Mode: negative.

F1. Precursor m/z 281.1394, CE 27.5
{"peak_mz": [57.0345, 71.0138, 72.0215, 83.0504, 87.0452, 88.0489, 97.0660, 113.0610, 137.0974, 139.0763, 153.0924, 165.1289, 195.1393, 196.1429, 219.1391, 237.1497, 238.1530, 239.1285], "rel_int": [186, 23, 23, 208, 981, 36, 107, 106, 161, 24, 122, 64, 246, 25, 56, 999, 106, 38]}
Ion C15H21O5-, likely [M-H]- of C15H22O5; structure open. (p = 1.00).
Peaks: 57.0345 C3H5O-; 83.0504 C5H7O- (C10H14O4 lost); 87.0452 C4H7O2- (C11H14O3 lost); 97.0660 C6H9O- (C9H12O4 lost); 113.0610 C6H9O2- (C9H12O3 lost); 137.0974 C9H13O- (C6H8O4 lost); 153.0924 C9H13O2- (C6H8O3 lost); 165.1289 C11H17O- (C4H4O4 lost); 195.1393 C12H19O2- (C3H2O3 lost); 219.1391 C14H19O2- (CH2O3 lost); 237.1497 C14H21O3- (CO2 lost)

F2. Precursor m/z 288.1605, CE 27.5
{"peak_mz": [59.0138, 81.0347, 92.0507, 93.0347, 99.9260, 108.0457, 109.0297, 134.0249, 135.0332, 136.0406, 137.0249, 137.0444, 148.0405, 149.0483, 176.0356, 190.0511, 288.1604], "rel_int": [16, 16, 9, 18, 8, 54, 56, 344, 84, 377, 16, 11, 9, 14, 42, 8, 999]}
Ion C17H22NO3-, likely [M-H]- of C17H23NO3; structure open. (p = 0.97).
Peaks: 59.0138 C2H3O2-; 81.0347 C5H5O-; 93.0347 C6H5O- (C11H17NO2 lost); 108.0457 C6H6NO- (C11H16O2 lost); 109.0297 C6H5O2- (C11H17NO lost); 134.0249 C7H4NO2- (C10H18O lost); 135.0332 C7H5NO2-•; 136.0406 C7H6NO2- (C10H16O lost); 137.0249 C7H5O3- (C10H17N lost); 176.0356 C9H6NO3- (C8H16 lost); 288.1604 C17H22NO3- (precursor)

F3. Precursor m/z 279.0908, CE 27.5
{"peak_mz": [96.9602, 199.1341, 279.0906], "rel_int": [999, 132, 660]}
Composition C11H19O6S-; not identified further. (p = 1.00).
Peaks: 96.9602 HO4S- (C11H18O2 lost); 199.1341 C11H19O3- (SO3 lost); 279.0906 C11H19O6S- (precursor)

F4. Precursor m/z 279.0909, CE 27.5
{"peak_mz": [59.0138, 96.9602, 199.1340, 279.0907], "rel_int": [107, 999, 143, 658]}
Composition C11H19O6S-; not identified further. (p = 1.00).
Peaks: 59.0138 C2H3O2-; 96.9602 HO4S- (C11H18O2 lost); 199.1340 C11H19O3- (SO3 lost); 279.0907 C11H19O6S- (precursor)

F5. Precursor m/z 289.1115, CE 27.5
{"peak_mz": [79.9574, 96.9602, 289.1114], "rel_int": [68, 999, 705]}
Ion C13H21O5S-, likely [M-H]- of C13H22O5S; structure open. (p = 0.99).
Peaks: 96.9602 HO4S- (C13H20O lost); 289.1114 C13H21O5S- (precursor)

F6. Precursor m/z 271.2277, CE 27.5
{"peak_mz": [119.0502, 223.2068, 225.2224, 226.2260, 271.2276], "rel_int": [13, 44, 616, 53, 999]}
Composition C16H31O3-; not identified further. Likely class: Fatty Acyls. (p = 1.00).
Peaks: 223.2068 C15H27O- (CH4O2 lost); 225.2224 C15H29O- (CH2O2 lost); 271.2276 C16H31O3- (precursor)

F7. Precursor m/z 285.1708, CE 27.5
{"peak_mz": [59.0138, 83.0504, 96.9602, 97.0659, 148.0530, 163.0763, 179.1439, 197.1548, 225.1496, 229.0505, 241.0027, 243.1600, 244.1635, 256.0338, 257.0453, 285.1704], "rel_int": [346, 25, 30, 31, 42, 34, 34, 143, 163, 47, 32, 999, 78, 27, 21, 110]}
Composition C15H25O5-; not identified further. Likely class: Prenol lipids. (p = 1.00).
Peaks: 59.0138 C2H3O2-; 197.1548 C12H21O2- (C3H4O3 lost); 225.1496 C13H21O3- (C2H4O2 lost); 243.1600 C13H23O4- (C2H2O lost); 285.1704 C15H25O5- (precursor)

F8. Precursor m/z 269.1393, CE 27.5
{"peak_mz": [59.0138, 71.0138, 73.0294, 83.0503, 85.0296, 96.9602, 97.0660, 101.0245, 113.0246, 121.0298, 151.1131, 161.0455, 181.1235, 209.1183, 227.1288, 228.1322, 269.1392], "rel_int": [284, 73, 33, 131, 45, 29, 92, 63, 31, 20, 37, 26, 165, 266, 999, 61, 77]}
Composition C14H21O5-; not identified further. (p = 0.99).
Peaks: 59.0138 C2H3O2-; 71.0138 C3H3O2- (C11H18O3 lost); 83.0503 C5H7O- (C9H14O4 lost); 85.0296 C4H5O2- (C10H16O3 lost); 97.0660 C6H9O- (C8H12O4 lost); 101.0245 C4H5O3- (C10H16O2 lost); 181.1235 C11H17O2- (C3H4O3 lost); 209.1183 C12H17O3- (C2H4O2 lost); 227.1288 C12H19O4- (C2H2O lost); 269.1392 C14H21O5- (precursor)

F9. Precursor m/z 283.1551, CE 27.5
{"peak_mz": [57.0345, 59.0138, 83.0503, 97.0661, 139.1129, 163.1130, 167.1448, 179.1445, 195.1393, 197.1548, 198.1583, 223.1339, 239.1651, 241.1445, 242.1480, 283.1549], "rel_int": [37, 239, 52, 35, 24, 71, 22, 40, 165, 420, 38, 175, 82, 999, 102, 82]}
Composition C15H23O5-; not identified further. (p = 1.00).
Peaks: 59.0138 C2H3O2-; 83.0503 C5H7O-; 163.1130 C11H15O- (C4H8O4 lost); 179.1445 C12H19O- (C3H4O4 lost); 195.1393 C12H19O2- (C3H4O3 lost); 197.1548 C12H21O2- (C3H2O3 lost); 223.1339 C13H19O3- (C2H4O2 lost); 239.1651 C14H23O3- (CO2 lost); 241.1445 C13H21O4- (C2H2O lost); 283.1549 C15H23O5- (precursor)

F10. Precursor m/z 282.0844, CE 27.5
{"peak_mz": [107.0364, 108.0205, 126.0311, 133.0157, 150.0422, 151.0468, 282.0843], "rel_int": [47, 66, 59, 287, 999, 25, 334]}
[M-H]-, C10H13N5O5, Nc1nc(=O)c2ncn(C3OC(CO)C(O)C3O)c2[nH]1, Guanosine [level 2]. (Nucleosides, nucleotides, and analogues / Purine nucleosides). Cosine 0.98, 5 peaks.
Peaks: 107.0364 C4H3N4- (C6H9NO5 lost); 108.0205 C4H2N3O- (C6H10N2O4 lost); 126.0311 C4H4N3O2- (C6H8N2O3 lost); 150.0422 C5H4N5O- (*n1cnc2c(=O)nc(N)[nH]c21); 282.0843 C10H12N5O5- (precursor)

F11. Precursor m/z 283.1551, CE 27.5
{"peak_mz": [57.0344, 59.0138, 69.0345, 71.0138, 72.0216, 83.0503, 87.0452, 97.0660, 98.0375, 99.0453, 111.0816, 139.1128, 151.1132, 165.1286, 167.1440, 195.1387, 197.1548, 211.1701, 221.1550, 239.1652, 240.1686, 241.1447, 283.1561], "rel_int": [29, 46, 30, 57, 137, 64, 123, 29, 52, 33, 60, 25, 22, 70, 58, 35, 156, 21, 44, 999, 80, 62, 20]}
Ion C15H23O5-, likely [M-H]- of C15H24O5; structure open. (p = 0.99).
Peaks: 59.0138 C2H3O2-; 71.0138 C3H3O2-; 83.0503 C5H7O-; 87.0452 C4H7O2- (C11H16O3 lost); 111.0816 C7H11O- (C8H12O4 lost); 165.1286 C11H17O- (C4H6O4 lost); 167.1440 C11H19O- (C4H4O4 lost); 197.1548 C12H21O2- (C3H2O3 lost); 221.1550 C14H21O2- (CH2O3 lost); 239.1652 C14H23O3- (CO2 lost); 241.1447 C13H21O4- (C2H2O lost); 283.1561 C15H23O5- (precursor)

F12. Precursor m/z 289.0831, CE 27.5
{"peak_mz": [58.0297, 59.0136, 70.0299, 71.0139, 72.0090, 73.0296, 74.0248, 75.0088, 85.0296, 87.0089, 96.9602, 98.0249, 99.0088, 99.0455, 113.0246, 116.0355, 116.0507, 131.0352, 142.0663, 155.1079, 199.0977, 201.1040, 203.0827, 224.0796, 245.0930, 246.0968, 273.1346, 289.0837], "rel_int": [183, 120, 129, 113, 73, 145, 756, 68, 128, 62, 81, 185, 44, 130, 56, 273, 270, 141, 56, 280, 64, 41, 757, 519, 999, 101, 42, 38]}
Composition C14H13N2O5-; not identified further. Likely class: Carboxylic acids and derivatives. (p = 1.00).
Peaks: 58.0297 C2H4NO-; 59.0136 C2H3O2-; 70.0299 C3H4NO-; 71.0139 C3H3O2-; 72.0090 C2H2NO2-; 73.0296 C3H5O2-; 74.0248 C2H4NO2-; 75.0088 C2H3O3-; 85.0296 C4H5O2-; 87.0089 C3H3O3-; 98.0249 C4H4NO2- (C10H9NO3 lost); 99.0088 C4H3O3- (C10H10N2O2 lost); 99.0455 C5H7O2- (C9H6N2O3 lost); 113.0246 C5H5O3- (C9H8N2O2 lost); 116.0355 C4H6NO3- (C10H7NO2 lost); 116.0507 C8H6N- (C6H7NO5 lost); 131.0352 C5H7O4- (C9H6N2O lost); 142.0663 C10H8N- (C4H5NO5 lost); 201.1040 C12H13N2O- (C2O4 lost); 203.0827 C11H11N2O2- (C3H2O3 lost); 245.0930 C13H13N2O3- (CO2 lost); 289.0837 C14H13N2O5- (precursor)

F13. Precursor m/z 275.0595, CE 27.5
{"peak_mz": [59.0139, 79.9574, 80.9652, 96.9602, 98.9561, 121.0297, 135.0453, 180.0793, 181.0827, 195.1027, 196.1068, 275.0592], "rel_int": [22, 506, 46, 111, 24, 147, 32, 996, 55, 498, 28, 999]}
Ion C11H15O6S-, likely [M-H]- of C11H16O6S; structure open. Likely class: Organic sulfuric acids and derivatives. (p = 0.97).
Peaks: 80.9652 HO3S- (C11H14O3 lost); 96.9602 HO4S- (C11H14O2 lost); 121.0297 C7H5O2- (C4H10O4S lost); 180.0793 C10H12O3-•; 195.1027 C11H15O3- (SO3 lost); 275.0592 C11H15O6S- (precursor)

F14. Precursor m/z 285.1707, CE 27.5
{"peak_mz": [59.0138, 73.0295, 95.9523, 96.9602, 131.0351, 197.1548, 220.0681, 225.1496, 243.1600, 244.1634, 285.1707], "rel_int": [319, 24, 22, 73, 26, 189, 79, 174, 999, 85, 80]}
Composition C15H25O5-; not identified further. Likely class: Prenol lipids. (p = 1.00).
Peaks: 59.0138 C2H3O2-; 197.1548 C12H21O2- (C3H4O3 lost); 225.1496 C13H21O3- (C2H4O2 lost); 243.1600 C13H23O4- (C2H2O lost); 285.1707 C15H25O5- (precursor)

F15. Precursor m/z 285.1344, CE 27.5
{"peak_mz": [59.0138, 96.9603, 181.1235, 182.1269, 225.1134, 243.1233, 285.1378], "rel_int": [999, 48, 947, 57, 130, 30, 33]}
Composition C14H21O6-; not identified further. (p = 1.00).
Peaks: 59.0138 C2H3O2-; 181.1235 C11H17O2- (C3H4O4 lost); 225.1134 C12H17O4- (C2H4O2 lost); 285.1378 C14H21O6- (precursor)

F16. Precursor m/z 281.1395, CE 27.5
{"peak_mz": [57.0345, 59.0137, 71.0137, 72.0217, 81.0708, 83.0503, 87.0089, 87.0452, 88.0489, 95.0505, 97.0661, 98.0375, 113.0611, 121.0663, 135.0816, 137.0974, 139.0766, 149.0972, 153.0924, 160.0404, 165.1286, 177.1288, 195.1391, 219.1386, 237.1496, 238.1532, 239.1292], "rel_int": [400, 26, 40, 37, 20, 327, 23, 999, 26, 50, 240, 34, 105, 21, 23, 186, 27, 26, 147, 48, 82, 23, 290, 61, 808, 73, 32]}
Ion C15H21O5-, likely [M-H]- of C15H22O5; structure open. (p = 1.00).
Peaks: 57.0345 C3H5O-; 71.0137 C3H3O2-; 83.0503 C5H7O- (C10H14O4 lost); 87.0452 C4H7O2- (C11H14O3 lost); 95.0505 C6H7O- (C9H14O4 lost); 97.0661 C6H9O- (C9H12O4 lost); 113.0611 C6H9O2- (C9H12O3 lost); 137.0974 C9H13O- (C6H8O4 lost); 153.0924 C9H13O2- (C6H8O3 lost); 165.1286 C11H17O- (C4H4O4 lost); 195.1391 C12H19O2- (C3H2O3 lost); 219.1386 C14H19O2- (CH2O3 lost); 237.1496 C14H21O3- (CO2 lost)

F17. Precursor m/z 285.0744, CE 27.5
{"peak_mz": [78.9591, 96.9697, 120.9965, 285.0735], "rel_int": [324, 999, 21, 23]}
Ion C9H18O8P-, likely [M-H]- of C9H19O8P; structure open. Likely class: Organooxygen compounds. (p = 0.99).
Peaks: 78.9591 O3P-; 96.9697 H2O4P- (C9H16O4 lost); 285.0735 C9H18O8P- (precursor)

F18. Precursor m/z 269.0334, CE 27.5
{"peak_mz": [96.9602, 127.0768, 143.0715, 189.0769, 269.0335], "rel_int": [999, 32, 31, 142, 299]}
Ion C8H13O8S-, likely [M-H]- of C8H14O8S; structure open. (p = 1.00).
Peaks: 96.9602 HO4S- (C8H12O4 lost); 189.0769 C8H13O5- (SO3 lost); 269.0335 C8H13O8S- (precursor)

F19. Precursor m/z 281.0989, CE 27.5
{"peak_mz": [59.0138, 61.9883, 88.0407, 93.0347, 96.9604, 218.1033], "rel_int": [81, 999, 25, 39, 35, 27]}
Composition C9H17N2O8-; not identified further. (p = 0.96).
Peaks: 59.0138 C2H3O2-

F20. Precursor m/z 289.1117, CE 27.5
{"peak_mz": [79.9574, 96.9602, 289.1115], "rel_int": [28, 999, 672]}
Ion C13H21O5S-, likely [M-H]- of C13H22O5S; structure open. (p = 0.99).
Peaks: 96.9602 HO4S- (C13H20O lost); 289.1115 C13H21O5S- (precursor)

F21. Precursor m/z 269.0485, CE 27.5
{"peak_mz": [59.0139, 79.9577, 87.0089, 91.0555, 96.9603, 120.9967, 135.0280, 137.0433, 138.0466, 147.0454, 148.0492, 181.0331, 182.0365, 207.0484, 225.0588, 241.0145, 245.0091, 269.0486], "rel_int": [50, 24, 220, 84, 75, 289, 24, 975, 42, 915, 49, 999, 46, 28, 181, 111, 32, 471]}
Tentative composition C12H13O5S-. (p = 0.89).
Peaks: 59.0139 C2H3O2-; 87.0089 C3H3O3- (C9H10O2S lost); 91.0555 C7H7- (C5H6O5S lost); 96.9603 HO4S- (C12H12O lost); 120.9967 C3H5O3S- (C9H8O2 lost); 137.0433 C8H9S- (C4H4O5 lost); 147.0454 C9H7O2- (C3H6O3S lost); 181.0331 C9H9O2S- (C3H4O3 lost); 225.0588 C11H13O3S- (CO2 lost); 269.0486 C12H13O5S- (precursor)

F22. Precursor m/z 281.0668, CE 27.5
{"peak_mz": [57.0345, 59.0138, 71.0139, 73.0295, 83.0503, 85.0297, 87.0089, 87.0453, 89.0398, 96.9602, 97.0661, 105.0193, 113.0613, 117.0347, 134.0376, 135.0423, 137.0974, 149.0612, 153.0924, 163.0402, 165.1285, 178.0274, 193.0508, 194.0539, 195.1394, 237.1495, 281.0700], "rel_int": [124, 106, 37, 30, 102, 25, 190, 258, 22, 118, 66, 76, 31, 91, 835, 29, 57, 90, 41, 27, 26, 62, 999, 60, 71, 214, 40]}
Ion C13H13O7-; neutral C13H14O7, RDBE 7; structure open.
Peaks: 57.0345 C3H5O-; 59.0138 C2H3O2-; 83.0503 C5H7O- (C8H6O6 lost); 87.0089 C3H3O3- (C10H10O4 lost); 87.0453 C4H7O2- (C9H6O5 lost); 97.0661 C6H9O- (C7H4O6 lost); 105.0193 C3H5O4- (C10H8O3 lost); 117.0347 C8H5O- (C5H8O6 lost); 134.0376 C8H6O2-•; 149.0612 C9H9O2- (C4H4O5 lost); 193.0508 C10H9O4- (C3H4O3 lost); 281.0700 C13H13O7- (precursor)

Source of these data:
Study organism: Pithecellobium dulce
Instrument: Q Exactive
Data set: Reference metabolome of Pithecellobium dulce, several tissues, redundant spectra removed
